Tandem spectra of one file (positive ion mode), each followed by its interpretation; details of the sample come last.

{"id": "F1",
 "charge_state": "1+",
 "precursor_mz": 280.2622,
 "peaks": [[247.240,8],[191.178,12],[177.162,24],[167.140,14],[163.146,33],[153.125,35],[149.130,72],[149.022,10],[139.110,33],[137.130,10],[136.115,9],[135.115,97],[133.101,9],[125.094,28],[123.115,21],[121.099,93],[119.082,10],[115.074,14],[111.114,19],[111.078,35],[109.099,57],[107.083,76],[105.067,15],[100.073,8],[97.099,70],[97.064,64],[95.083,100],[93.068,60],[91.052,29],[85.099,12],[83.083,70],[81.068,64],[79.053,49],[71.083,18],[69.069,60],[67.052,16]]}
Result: Composition C18H34NO+; not identified further. Confidence 0.98. It comes off at 378 s.
Fragment ions: 69.069: C5H9+ | 71.083: C5H11+ | 79.053: C6H7+ | 81.068: C6H9+ (C12H25NO lost) | 93.068: C7H9+ (C11H25NO lost) | 95.083: C7H11+ (C11H23NO lost) | 97.064: C6H9O+ (C12H25N lost) | 97.099: C7H13+ (C11H21NO lost) | 107.083: C8H11+ (C10H23NO lost) | 111.078: C7H11O+ (C11H23N lost) | 121.099: C9H13+ (C9H21NO lost) | 123.115: C9H15+ (C9H19NO lost) | 125.094: C8H13O+ (C10H21N lost) | 133.101: C10H13+ (C8H21NO lost) | 135.115: C10H15+ (C8H19NO lost) | 137.130: C10H17+ (C8H17NO lost) | 139.110: C9H15O+ (C9H19N lost) | 149.130: C11H17+ (C7H17NO lost) | 153.125: C10H17O+ (C8H17N lost) | 163.146: C12H19+ (C6H15NO lost) | 167.140: C11H19O+ (C7H15N lost) | 177.162: C13H21+ (C5H13NO lost) | 191.178: C14H23+ (C4H11NO lost)

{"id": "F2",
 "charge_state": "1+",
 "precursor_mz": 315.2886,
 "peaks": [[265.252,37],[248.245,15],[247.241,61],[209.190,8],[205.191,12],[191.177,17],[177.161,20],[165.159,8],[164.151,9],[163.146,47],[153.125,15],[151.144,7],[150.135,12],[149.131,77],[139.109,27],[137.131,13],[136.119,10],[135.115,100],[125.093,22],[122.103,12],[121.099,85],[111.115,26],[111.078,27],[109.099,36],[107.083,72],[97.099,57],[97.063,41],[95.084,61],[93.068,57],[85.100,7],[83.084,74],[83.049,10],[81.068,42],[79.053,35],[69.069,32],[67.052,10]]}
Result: Ion C19H39O3+, likely [M+H]+ of C19H38O3; structure open. Confidence 0.90. It comes off at 406 s.
Fragment ions: 67.052: C5H7+ | 69.069: C5H9+ | 79.053: C6H7+ | 81.068: C6H9+ | 83.049: C5H7O+ | 83.084: C6H11+ | 85.100: C6H13+ | 93.068: C7H9+ | 95.084: C7H11+ | 97.063: C6H9O+ | 97.099: C7H13+ | 107.083: C8H11+ | 109.099: C8H13+ | 111.115: C8H15+ | 121.099: C9H13+ (C10H26O3 lost) | 125.093: C8H13O+ (C11H26O2 lost) | 135.115: C10H15+ (C9H24O3 lost) | 137.131: C10H17+ (C9H22O3 lost) | 139.109: C9H15O+ (C10H24O2 lost) | 149.131: C11H17+ (C8H22O3 lost) | 153.125: C10H17O+ (C9H22O2 lost) | 163.146: C12H19+ (C7H20O3 lost)

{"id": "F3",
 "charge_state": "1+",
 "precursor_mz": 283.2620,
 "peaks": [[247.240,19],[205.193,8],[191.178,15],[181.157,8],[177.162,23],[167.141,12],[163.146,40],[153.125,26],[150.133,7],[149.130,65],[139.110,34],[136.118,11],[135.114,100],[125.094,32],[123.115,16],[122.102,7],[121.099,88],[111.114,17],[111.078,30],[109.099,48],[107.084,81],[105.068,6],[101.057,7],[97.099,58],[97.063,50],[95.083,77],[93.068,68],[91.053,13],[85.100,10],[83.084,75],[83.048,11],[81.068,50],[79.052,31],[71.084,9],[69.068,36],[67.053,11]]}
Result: Composition C18H35O2+; not identified further. Confidence 1.00. It comes off at 358 s.
Fragment ions: 67.053: C5H7+ | 69.068: C5H9+ | 71.084: C5H11+ | 79.052: C6H7+ | 81.068: C6H9+ | 83.048: C5H7O+ | 83.084: C6H11+ | 85.100: C6H13+ (C12H22O2 lost) | 91.053: C7H7+ (C11H28O2 lost) | 93.068: C7H9+ (C11H26O2 lost) | 95.083: C7H11+ (C11H24O2 lost) | 97.063: C6H9O+ (C12H26O lost) | 97.099: C7H13+ (C11H22O2 lost) | 105.068: C8H9+ (C10H26O2 lost) | 107.084: C8H11+ (C10H24O2 lost) | 109.099: C8H13+ (C10H22O2 lost) | 111.078: C7H11O+ (C11H24O lost) | 121.099: C9H13+ (C9H22O2 lost) | 123.115: C9H15+ (C9H20O2 lost) | 125.094: C8H13O+ (C10H22O lost) | 135.114: C10H15+ (C8H20O2 lost) | 139.110: C9H15O+ (C9H20O lost) | 149.130: C11H17+ (C7H18O2 lost) | 153.125: C10H17O+ (C8H18O lost) | 167.141: C11H19O+ (C7H16O lost) | 181.157: C12H21O+ (C6H14O lost) | 205.193: C15H25+ (C3H10O2 lost) | 247.240: C18H31+ (2 H2O lost)

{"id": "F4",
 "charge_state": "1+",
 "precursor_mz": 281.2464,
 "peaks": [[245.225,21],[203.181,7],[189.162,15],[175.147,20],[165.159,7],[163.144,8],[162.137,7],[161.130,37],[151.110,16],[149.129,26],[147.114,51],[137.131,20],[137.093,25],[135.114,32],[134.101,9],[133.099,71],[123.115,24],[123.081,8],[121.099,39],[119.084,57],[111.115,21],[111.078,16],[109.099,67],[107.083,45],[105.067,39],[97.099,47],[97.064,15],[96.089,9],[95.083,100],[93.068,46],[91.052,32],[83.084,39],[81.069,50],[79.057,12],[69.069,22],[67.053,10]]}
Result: Composition C18H33O2+; not identified further. Confidence 1.00. It comes off at 345 s.
Fragment ions: 67.053: C5H7+ | 69.069: C5H9+ | 81.069: C6H9+ | 83.084: C6H11+ (C12H22O2 lost) | 91.052: C7H7+ (C11H26O2 lost) | 93.068: C7H9+ (C11H24O2 lost) | 95.083: C7H11+ (C11H22O2 lost) | 97.064: C6H9O+ (C12H24O lost) | 97.099: C7H13+ (C11H20O2 lost) | 105.067: C8H9+ (C10H24O2 lost) | 107.083: C8H11+ (C10H22O2 lost) | 109.099: C8H13+ (C10H20O2 lost) | 111.078: C7H11O+ (C11H22O lost) | 111.115: C8H15+ (C10H18O2 lost) | 119.084: C9H11+ (C9H22O2 lost) | 121.099: C9H13+ (C9H20O2 lost) | 123.115: C9H15+ (C9H18O2 lost) | 133.099: C10H13+ (C8H20O2 lost) | 137.131: C10H17+ (C8H16O2 lost) | 147.114: C11H15+ (C7H18O2 lost) | 151.110: C10H15O+ (C8H18O lost) | 245.225: C18H29+ (2 H2O lost)

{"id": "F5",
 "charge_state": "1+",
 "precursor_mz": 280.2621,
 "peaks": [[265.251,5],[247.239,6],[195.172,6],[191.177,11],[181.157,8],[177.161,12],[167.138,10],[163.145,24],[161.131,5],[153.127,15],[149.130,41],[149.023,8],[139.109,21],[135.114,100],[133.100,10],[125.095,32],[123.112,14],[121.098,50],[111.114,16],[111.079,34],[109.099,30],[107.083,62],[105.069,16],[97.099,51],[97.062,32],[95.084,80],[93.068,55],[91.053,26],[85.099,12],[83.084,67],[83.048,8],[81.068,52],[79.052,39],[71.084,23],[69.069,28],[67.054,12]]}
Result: Composition C18H34NO+; not identified further. Confidence 0.98. It comes off at 380 s.
Fragment ions: 67.054: C5H7+ | 69.069: C5H9+ | 71.084: C5H11+ | 79.052: C6H7+ | 81.068: C6H9+ (C12H25NO lost) | 83.048: C5H7O+ (C13H27N lost) | 83.084: C6H11+ (C12H23NO lost) | 85.099: C6H13+ (C12H21NO lost) | 91.053: C7H7+ (C11H27NO lost) | 93.068: C7H9+ (C11H25NO lost) | 95.084: C7H11+ (C11H23NO lost) | 97.099: C7H13+ (C11H21NO lost) | 105.069: C8H9+ (C10H25NO lost) | 109.099: C8H13+ (C10H21NO lost) | 111.079: C7H11O+ (C11H23N lost) | 125.095: C8H13O+ (C10H21N lost) | 133.100: C10H13+ (C8H21NO lost) | 135.114: C10H15+ (C8H19NO lost) | 139.109: C9H15O+ (C9H19N lost) | 149.130: C11H17+ (C7H17NO lost) | 153.127: C10H17O+ (C8H17N lost) | 163.145: C12H19+ (C6H15NO lost) | 177.161: C13H21+ (C5H13NO lost) | 181.157: C12H21O+ (C6H13N lost) | 191.177: C14H23+ (C4H11NO lost) | 195.172: C13H23O+ (C5H11N lost)

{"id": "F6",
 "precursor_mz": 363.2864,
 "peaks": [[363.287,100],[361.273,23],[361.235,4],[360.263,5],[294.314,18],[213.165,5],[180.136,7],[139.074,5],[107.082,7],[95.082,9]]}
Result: No annotation. It comes off at 371 s.

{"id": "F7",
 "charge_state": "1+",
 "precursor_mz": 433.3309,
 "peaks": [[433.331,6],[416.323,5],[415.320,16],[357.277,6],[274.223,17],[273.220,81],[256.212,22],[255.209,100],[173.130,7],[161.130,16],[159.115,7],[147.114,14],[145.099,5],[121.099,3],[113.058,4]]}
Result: Composition C27H45O4+; not identified further. Confidence 1.00. It comes off at 356 s.
Fragment ions: 113.058: C6H9O2+ | 145.099: C11H13+ | 147.114: C11H15+ | 159.115: C12H15+ | 161.130: C12H17+ | 173.130: C13H17+ | 255.209: C19H27+ (C8H18O4 lost) | 273.220: C19H29O+ (C8H16O3 lost) | 357.277: C24H37O2+ (C3H8O2 lost) | 433.331: C27H45O4+ precursor

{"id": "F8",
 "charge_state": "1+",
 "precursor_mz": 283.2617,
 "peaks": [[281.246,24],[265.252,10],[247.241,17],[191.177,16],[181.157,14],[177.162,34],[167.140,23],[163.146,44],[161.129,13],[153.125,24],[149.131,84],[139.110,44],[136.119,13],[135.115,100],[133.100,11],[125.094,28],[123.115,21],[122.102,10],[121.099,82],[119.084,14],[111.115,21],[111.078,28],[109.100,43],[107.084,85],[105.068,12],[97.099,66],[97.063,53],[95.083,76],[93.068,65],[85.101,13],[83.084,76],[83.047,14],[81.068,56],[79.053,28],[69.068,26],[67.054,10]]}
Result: Composition C18H35O2+; not identified further. Confidence 1.00. It comes off at 357 s.
Fragment ions: 67.054: C5H7+ | 69.068: C5H9+ | 79.053: C6H7+ | 81.068: C6H9+ | 83.084: C6H11+ | 85.101: C6H13+ (C12H22O2 lost) | 93.068: C7H9+ (C11H26O2 lost) | 95.083: C7H11+ (C11H24O2 lost) | 97.063: C6H9O+ (C12H26O lost) | 97.099: C7H13+ (C11H22O2 lost) | 105.068: C8H9+ (C10H26O2 lost) | 107.084: C8H11+ (C10H24O2 lost) | 109.100: C8H13+ (C10H22O2 lost) | 111.115: C8H15+ (C10H20O2 lost) | 119.084: C9H11+ (C9H24O2 lost) | 121.099: C9H13+ (C9H22O2 lost) | 123.115: C9H15+ (C9H20O2 lost) | 125.094: C8H13O+ (C10H22O lost) | 133.100: C10H13+ (C8H22O2 lost) | 135.115: C10H15+ (C8H20O2 lost) | 139.110: C9H15O+ (C9H20O lost) | 149.131: C11H17+ (C7H18O2 lost) | 153.125: C10H17O+ (C8H18O lost) | 167.140: C11H19O+ (C7H16O lost) | 181.157: C12H21O+ (C6H14O lost)

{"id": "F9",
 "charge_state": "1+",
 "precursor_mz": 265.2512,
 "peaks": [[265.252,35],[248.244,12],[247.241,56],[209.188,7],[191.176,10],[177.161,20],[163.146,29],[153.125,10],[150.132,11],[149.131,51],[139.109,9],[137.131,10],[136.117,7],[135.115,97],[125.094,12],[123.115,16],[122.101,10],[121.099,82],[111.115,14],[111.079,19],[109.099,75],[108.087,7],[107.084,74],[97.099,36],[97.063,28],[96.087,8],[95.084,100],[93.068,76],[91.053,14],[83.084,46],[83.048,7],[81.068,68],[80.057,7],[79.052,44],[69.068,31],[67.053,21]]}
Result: Composition C18H33O+; not identified further. Confidence 1.00. It comes off at 358 s.
Fragment ions: 67.053: C5H7+ (C13H26O lost) | 69.068: C5H9+ (C13H24O lost) | 79.052: C6H7+ (C12H26O lost) | 81.068: C6H9+ (C12H24O lost) | 83.048: C5H7O+ (C13H26 lost) | 83.084: C6H11+ (C12H22O lost) | 91.053: C7H7+ (C11H26O lost) | 93.068: C7H9+ (C11H24O lost) | 95.084: C7H11+ (C11H22O lost) | 97.063: C6H9O+ (C12H24 lost) | 97.099: C7H13+ (C11H20O lost) | 107.084: C8H11+ (C10H22O lost) | 109.099: C8H13+ (C10H20O lost) | 111.079: C7H11O+ (C11H22 lost) | 111.115: C8H15+ (C10H18O lost) | 121.099: C9H13+ (C9H20O lost) | 123.115: C9H15+ (C9H18O lost) | 125.094: C8H13O+ (C10H20 lost) | 135.115: C10H15+ (C8H18O lost) | 137.131: C10H17+ (C8H16O lost) | 139.109: C9H15O+ (C9H18 lost) | 149.131: C11H17+ (C7H16O lost) | 153.125: C10H17O+ (C8H16 lost) | 163.146: C12H19+ (C6H14O lost) | 177.161: C13H21+ (C5H12O lost) | 191.176: C14H23+ (C4H10O lost) | 209.188: C14H25O+ (C4H8 lost) | 247.241: C18H31+ (H2O lost) | 265.252: C18H33O+ precursor

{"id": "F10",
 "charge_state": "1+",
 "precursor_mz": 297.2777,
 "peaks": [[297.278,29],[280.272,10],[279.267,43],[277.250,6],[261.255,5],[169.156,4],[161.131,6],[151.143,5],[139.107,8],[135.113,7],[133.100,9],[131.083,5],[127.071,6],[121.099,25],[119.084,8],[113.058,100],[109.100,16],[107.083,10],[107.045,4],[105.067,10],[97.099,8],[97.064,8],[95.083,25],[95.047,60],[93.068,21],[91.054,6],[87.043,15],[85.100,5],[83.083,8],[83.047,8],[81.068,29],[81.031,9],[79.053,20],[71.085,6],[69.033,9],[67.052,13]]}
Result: Ion C19H37O2+, likely [M+H]+ of C19H36O2; structure open. Confidence 0.81. It comes off at 390 s.
Fragment ions: 67.052: C5H7+ | 69.033: C4H5O+ | 71.085: C5H11+ | 79.053: C6H7+ | 81.031: C5H5O+ | 81.068: C6H9+ | 85.100: C6H13+ | 87.043: C4H7O2+ | 91.054: C7H7+ | 93.068: C7H9+ | 95.047: C6H7O+ | 97.064: C6H9O+ | 97.099: C7H13+ | 107.083: C8H11+ (C11H26O2 lost) | 109.100: C8H13+ (C11H24O2 lost) | 113.058: C6H9O2+ (C13H28 lost) | 119.084: C9H11+ (C10H26O2 lost) | 121.099: C9H13+ (C10H24O2 lost) | 133.100: C10H13+ (C9H24O2 lost) | 161.131: C12H17+ (C7H20O2 lost) | 169.156: C11H21O+ (C8H16O lost) | 261.255: C19H33+ (2 H2O lost) | 279.267: C19H35O+ (H2O lost) | 297.278: C19H37O2+ precursor

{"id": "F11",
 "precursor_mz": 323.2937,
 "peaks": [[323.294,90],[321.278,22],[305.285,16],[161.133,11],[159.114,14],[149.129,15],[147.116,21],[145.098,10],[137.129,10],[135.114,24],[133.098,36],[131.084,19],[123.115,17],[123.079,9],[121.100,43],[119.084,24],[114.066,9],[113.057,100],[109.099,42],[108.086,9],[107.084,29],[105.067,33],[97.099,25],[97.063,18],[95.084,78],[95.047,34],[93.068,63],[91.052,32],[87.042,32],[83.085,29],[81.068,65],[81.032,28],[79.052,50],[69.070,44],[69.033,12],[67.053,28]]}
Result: Unknown. It comes off at 397 s.

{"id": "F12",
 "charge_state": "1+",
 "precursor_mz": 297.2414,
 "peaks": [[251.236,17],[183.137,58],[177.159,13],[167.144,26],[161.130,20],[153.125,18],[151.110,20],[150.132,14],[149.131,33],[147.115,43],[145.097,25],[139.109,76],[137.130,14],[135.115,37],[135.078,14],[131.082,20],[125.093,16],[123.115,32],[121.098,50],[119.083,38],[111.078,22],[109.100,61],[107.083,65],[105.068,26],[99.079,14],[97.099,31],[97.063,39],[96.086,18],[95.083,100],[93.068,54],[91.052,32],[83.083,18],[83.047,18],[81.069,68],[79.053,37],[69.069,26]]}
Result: Composition C18H33O3+; not identified further. Confidence 1.00. It comes off at 354 s.
Fragment ions: 69.069: C5H9+ | 79.053: C6H7+ | 81.069: C6H9+ | 83.047: C5H7O+ | 93.068: C7H9+ | 95.083: C7H11+ | 97.063: C6H9O+ | 97.099: C7H13+ | 99.079: C6H11O+ (C12H22O2 lost) | 105.068: C8H9+ (C10H24O3 lost) | 109.100: C8H13+ (C10H20O3 lost) | 123.115: C9H15+ (C9H18O3 lost) | 135.078: C9H11O+ (C9H22O2 lost) | 135.115: C10H15+ (C8H18O3 lost) | 137.130: C10H17+ (C8H16O3 lost) | 139.109: C9H15O+ (C9H18O2 lost) | 147.115: C11H15+ (C7H18O3 lost) | 149.131: C11H17+ (C7H16O3 lost) | 151.110: C10H15O+ (C8H18O2 lost) | 153.125: C10H17O+ (C8H16O2 lost) | 161.130: C12H17+ (C6H16O3 lost) | 183.137: C11H19O2+ (C7H14O lost) | 251.236: C17H31O+ (CH2O2 lost)

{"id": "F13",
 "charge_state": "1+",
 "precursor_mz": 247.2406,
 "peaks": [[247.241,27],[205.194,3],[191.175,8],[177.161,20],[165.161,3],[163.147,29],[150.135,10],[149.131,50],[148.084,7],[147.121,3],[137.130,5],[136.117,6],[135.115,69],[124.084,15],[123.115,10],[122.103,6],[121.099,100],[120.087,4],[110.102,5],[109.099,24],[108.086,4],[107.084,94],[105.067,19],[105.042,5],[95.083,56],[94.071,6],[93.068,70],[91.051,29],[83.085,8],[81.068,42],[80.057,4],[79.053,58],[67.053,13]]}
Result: Composition C18H31+; not identified further. Confidence 1.00. It comes off at 362 s.
Fragment ions: 67.053: C5H7+ (C13H24 lost) | 79.053: C6H7+ (C12H24 lost) | 81.068: C6H9+ (C12H22 lost) | 83.085: C6H11+ (C12H20 lost) | 93.068: C7H9+ (C11H22 lost) | 95.083: C7H11+ (C11H20 lost) | 107.084: C8H11+ (C10H20 lost) | 109.099: C8H13+ (C10H18 lost) | 121.099: C9H13+ (C9H18 lost) | 123.115: C9H15+ (C9H16 lost) | 135.115: C10H15+ (C8H16 lost) | 137.130: C10H17+ (C8H14 lost) | 149.131: C11H17+ (C7H14 lost) | 163.147: C12H19+ (C6H12 lost) | 177.161: C13H21+ (C5H10 lost) | 247.241: C18H31+ precursor

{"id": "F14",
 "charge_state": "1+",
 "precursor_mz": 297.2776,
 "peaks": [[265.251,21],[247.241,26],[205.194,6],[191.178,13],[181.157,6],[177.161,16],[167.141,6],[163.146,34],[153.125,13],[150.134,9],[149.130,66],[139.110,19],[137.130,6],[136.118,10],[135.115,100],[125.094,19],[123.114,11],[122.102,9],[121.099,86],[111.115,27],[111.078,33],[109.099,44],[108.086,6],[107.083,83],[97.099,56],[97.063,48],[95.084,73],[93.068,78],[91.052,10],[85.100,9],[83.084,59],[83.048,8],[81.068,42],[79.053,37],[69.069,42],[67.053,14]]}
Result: Composition C19H37O2+; not identified further. Confidence 1.00. It comes off at 404 s.
Fragment ions: 67.053: C5H7+ | 69.069: C5H9+ | 79.053: C6H7+ | 81.068: C6H9+ | 83.048: C5H7O+ | 83.084: C6H11+ | 85.100: C6H13+ | 91.052: C7H7+ | 93.068: C7H9+ | 95.084: C7H11+ | 97.063: C6H9O+ | 97.099: C7H13+ | 107.083: C8H11+ (C11H26O2 lost) | 109.099: C8H13+ (C11H24O2 lost) | 111.078: C7H11O+ (C12H26O lost) | 111.115: C8H15+ (C11H22O2 lost) | 121.099: C9H13+ (C10H24O2 lost) | 123.114: C9H15+ (C10H22O2 lost) | 125.094: C8H13O+ (C11H24O lost) | 135.115: C10H15+ (C9H22O2 lost) | 137.130: C10H17+ (C9H20O2 lost) | 139.110: C9H15O+ (C10H22O lost) | 149.130: C11H17+ (C8H20O2 lost) | 153.125: C10H17O+ (C9H20O lost) | 163.146: C12H19+ (C7H18O2 lost) | 167.141: C11H19O+ (C8H18O lost) | 181.157: C12H21O+ (C7H16O lost) | 247.241: C18H31+ (CH6O2 lost) | 265.251: C18H33O+ (CH4O lost)

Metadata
Sample origin: Homo sapiens
Mass spectrometer: maXis
Material: homogenized human fecal material
Method: positive polarity, maXis Q-TOF
Project: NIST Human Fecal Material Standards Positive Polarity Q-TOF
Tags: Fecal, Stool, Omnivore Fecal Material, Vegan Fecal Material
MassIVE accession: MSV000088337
